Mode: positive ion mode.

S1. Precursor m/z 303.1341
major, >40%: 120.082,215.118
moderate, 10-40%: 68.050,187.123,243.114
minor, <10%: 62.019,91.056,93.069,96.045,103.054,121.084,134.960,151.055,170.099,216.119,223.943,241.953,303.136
Ion C16H19N2O4+, likely [M+H]+ of C16H18N2O4; structure open. Estimated probability 0.98. tR 5.3 min.

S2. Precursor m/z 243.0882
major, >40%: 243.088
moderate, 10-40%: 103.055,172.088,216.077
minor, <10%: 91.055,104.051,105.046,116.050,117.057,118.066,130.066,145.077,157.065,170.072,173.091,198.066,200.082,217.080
[M+H]+ of lumichrome (C12H10N4O2); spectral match. Cc1cc2nc3[nH]c(=O)[nH]c(=O)c3nc2cc1C A positional isomer or stereoisomer could give the same spectrum. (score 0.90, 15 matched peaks). tR 5.3 min.

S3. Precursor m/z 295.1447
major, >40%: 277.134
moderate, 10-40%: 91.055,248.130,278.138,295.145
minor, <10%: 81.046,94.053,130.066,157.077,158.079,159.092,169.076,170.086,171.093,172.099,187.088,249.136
Ion C18H19N2O2+, likely [M+H]+ of C18H18N2O2; structure open. Estimated probability 0.97. tR 5.4 min.

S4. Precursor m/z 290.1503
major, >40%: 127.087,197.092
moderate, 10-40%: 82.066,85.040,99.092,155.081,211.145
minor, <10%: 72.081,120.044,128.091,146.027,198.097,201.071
Ion C15H20N3O3+, likely [M+H]+ of C15H19N3O3; structure open. Estimated probability 0.94. tR 5.4 min.

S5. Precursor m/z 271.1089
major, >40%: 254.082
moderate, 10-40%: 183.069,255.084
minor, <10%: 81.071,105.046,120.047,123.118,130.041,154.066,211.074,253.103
Ion C15H15N2O3+, likely [M+H]+ of C15H14N2O3; structure open. Estimated probability 0.88. tR 5.4 min.
Chance of each structure for C15H14N2O3 [M+H]+: 13% COc1cc(C2NC(=O)c3ccccc3N2)ccc1O; 5% COc1cccc(C2NC(=O)c3ccccc3N2)c1O; 82% other

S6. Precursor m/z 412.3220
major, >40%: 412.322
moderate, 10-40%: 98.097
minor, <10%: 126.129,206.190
Ion formula C27H42NO2+; adduct and structure open. Estimated probability 1.00. tR 5.6 min.

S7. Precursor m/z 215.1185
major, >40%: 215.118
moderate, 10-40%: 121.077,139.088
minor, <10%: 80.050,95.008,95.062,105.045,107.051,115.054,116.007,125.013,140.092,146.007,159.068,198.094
Ion C13H15N2O+, likely [M+H]+ of C13H14N2O; structure open. Estimated probability 0.95. tR 5.6 min.
Chance of each structure for C13H14N2O [M+H]+: 7% 4-[(5,6-dimethylpyrazin-2-yl)methyl]phenol, Cc1ncc(Cc2ccc(O)cc2)nc1C; 3% Cc1cnc(C)c(Cc2ccc(O)cc2)n1 (in silico); 90% other

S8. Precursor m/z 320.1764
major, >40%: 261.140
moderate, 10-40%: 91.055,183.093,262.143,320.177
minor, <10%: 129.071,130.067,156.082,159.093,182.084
Ion C20H22N3O+, likely [M+H]+ of C20H21N3O; structure open. Estimated probability 0.98. tR 5.9 min.
Chance of each structure for C20H21N3O [M+H]+: 17% CC(=O)NC(Cc1ccccc1)c1ncc(Cc2ccccc2)[nH]1 (in silico); 83% other

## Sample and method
Source: Streptomyces sp. BRA-346
MS platform: ESI-qQTOF Impact II
Method: positive mode UPLC-MS/MS
Dose: 50 uM
Treatment: sodium butyrate
Extract: ethyl acetate crude extract
Study: Streptomyces sp. BRA-346 ChemicalElicitation Sup
